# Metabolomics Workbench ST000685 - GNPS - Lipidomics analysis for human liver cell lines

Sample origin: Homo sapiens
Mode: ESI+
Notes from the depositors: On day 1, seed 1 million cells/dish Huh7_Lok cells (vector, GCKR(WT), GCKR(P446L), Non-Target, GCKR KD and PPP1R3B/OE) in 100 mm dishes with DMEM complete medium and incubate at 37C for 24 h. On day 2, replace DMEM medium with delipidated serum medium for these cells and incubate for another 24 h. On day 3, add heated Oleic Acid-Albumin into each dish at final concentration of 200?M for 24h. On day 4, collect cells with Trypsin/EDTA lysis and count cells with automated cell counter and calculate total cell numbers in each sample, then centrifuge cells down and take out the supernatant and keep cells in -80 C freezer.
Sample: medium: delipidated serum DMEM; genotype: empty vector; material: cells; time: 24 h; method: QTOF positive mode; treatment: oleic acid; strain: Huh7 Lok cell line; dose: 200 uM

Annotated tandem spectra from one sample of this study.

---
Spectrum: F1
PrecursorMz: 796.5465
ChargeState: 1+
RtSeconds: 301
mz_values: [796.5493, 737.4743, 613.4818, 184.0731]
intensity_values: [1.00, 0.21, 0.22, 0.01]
assignment: ["C42H80NNaO9P+ (precursor)", "C39H71NaO9P+ (loss of C3H9N)", null, null]
Annotation: Lipid PC 34:2;O (C42H80NO9P, [M+Na]+); chains and positions are not fixed.

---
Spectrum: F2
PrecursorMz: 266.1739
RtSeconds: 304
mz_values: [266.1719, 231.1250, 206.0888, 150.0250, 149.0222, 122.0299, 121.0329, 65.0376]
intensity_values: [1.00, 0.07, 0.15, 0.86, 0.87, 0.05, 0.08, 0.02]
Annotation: No annotation.

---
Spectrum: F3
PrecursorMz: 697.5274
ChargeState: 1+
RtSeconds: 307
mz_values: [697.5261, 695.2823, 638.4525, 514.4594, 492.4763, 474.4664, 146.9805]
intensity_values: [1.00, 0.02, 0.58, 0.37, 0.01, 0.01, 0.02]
assignment: ["C37H75N2NaO6P+ (precursor)", null, "C34H66NNaO6P+ (loss of C3H9N)", null, null, null, null]
Annotation: Lipid SM 32:1;O2 (C37H75N2O6P, [M+Na]+); chains and positions are not fixed.

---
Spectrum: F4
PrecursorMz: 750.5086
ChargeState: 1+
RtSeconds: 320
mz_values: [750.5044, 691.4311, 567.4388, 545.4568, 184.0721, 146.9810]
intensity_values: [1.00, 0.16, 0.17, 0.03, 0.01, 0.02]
assignment: ["C40H74NNaO8P+ (precursor)", "C37H65NaO8P+ (loss of C3H9N)", null, null, null, "C2H5NaO4P+"]
Annotation: Ion C40H74NNaO8P+, likely [M+Na]+ of C40H74NO8P; structure open. Class: Glycerophospholipids.

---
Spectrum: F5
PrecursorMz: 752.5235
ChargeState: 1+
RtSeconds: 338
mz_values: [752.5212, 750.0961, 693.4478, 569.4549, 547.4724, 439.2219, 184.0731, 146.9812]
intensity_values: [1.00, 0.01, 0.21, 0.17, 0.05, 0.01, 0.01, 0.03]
assignment: ["C40H76NNaO8P+ (precursor)", null, "C37H67NaO8P+ (loss of C3H9N)", null, null, null, null, "C2H5NaO4P+"]
Annotation: Ion C40H76NNaO8P+, likely [M+Na]+ of C40H76NO8P; structure open. Class: Glycerophospholipids.

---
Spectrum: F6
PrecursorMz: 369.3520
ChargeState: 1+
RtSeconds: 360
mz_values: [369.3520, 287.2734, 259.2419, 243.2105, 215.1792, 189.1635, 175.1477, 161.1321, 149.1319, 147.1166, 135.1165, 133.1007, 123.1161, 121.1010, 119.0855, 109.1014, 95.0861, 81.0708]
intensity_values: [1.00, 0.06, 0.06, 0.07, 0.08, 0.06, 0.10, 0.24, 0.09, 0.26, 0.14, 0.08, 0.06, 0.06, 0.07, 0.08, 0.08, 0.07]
assignment: ["C27H45+ (precursor)", "C21H35+ (loss of C6H10)", "C19H31+ (loss of C8H14)", "C18H27+ (loss of C9H18)", "C16H23+ (loss of C11H22)", "C14H21+ (loss of C13H24)", "C13H19+ (loss of C14H26)", "C12H17+", "C11H17+", "C11H15+", "C10H15+", "C10H13+", "C9H15+", "C9H13+", "C9H11+", "C8H13+", "C7H11+", "C6H9+"]
Annotation: Composition C27H45+; not identified further. Class: Steroids and steroid derivatives.

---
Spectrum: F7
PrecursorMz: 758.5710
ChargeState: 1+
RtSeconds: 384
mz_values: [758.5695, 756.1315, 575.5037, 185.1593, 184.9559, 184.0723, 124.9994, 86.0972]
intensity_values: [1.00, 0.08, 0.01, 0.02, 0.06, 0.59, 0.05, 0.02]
assignment: ["C42H81NO8P+ (precursor)", null, null, null, null, "C5H15NO4P+", "C2H6O4P+", "C5H12N+"]
Annotation: phosphatidylcholine; PC 34:2; C42H80NO8P; [M+H]+.

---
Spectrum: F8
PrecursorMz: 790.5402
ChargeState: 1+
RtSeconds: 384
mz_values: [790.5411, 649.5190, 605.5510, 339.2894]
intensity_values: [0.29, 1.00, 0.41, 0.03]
assignment: ["C45H77NO8P+ (precursor)", "C43H69O4+ (loss of C2H8NO4P)", "C39H73O4+ (loss of C6H4NO4P)", null]
Annotation: phosphatidylethanolamine; PE 40:7; C45H76NO8P; [M+H]+.

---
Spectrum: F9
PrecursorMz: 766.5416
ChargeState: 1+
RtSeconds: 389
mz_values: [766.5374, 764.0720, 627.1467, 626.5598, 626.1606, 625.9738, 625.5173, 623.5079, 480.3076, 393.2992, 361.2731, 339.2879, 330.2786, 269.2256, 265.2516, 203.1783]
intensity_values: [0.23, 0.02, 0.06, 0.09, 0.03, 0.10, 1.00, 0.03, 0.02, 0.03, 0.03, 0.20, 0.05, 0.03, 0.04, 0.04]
assignment: ["C43H77NO8P+ (precursor)", null, null, null, null, null, "C41H69O4+ (loss of C2H8NO4P)", null, null, null, null, "C21H39O3+", "C22H36NO+", null, null, "C15H23+"]
Annotation: Level 3: PE 38:5 | C43H76NO8P | [M+H]+.

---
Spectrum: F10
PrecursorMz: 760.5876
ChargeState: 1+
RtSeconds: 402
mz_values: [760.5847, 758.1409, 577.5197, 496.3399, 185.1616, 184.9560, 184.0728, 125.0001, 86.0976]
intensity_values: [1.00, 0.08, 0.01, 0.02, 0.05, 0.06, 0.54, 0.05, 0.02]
assignment: ["C42H83NO8P+ (precursor)", null, null, "C24H51NO7P+", null, null, "C5H15NO4P+", "C2H6O4P+", null]
Annotation: Fragments are those of a phosphatidylcholine. Mass fits PC 34:1, C42H82NO8P, as [M+H]+.

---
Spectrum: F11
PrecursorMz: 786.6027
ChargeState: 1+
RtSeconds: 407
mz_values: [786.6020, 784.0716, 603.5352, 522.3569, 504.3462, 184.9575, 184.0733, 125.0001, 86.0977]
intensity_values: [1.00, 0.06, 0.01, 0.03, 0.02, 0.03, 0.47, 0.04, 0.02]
assignment: ["C44H85NO8P+ (precursor)", null, null, "C26H53NO7P+", null, null, "C5H15NO4P+", "C2H6O4P+", null]
Annotation: PC 36:2, C44H84NO8P, [M+H]+; phosphatidylcholine by its class-specific fragments.

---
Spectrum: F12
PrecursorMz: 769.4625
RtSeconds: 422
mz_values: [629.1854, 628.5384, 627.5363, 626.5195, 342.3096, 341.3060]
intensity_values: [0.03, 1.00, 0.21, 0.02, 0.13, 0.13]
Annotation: Unknown.
